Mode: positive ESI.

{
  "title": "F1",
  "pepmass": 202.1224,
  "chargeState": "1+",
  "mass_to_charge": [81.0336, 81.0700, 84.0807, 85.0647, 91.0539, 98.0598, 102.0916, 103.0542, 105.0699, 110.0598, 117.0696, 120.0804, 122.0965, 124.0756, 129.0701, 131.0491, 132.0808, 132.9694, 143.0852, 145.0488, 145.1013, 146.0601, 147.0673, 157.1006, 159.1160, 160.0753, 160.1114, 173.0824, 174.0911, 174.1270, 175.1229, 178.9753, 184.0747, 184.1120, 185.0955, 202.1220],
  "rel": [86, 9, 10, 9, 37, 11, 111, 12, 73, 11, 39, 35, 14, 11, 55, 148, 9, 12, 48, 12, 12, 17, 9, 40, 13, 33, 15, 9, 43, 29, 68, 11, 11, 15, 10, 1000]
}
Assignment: Assigned ions: 131.0491 C9H7O+, 105.0699 C8H9+, 102.0916 C5H12NO+, 81.0336 C5H5O+. Ion formula C13H16NO+; adduct and structure open. Eluted at 207 s.

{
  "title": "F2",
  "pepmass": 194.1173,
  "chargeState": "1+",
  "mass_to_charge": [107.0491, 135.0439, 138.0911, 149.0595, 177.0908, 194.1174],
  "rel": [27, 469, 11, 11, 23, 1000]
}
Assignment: Ion formula C11H16NO2+; adduct and structure open. Eluted at 208 s.

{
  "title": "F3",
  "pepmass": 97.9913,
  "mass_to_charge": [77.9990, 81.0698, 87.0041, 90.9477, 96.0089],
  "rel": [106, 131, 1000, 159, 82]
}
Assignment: Unassigned. Eluted at 209 s.

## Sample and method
Organism or sample type: Homo sapiens
MS platform: Q Exactive
Preparation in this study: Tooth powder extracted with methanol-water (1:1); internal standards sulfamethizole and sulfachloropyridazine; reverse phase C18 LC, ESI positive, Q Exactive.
Clinical group: no disease reported
Extract: methanol-water (1:1)
Material: tooth powder
Method: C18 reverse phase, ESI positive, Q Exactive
Study: phase2 1000 teeth
Tags: Teeth, Stains
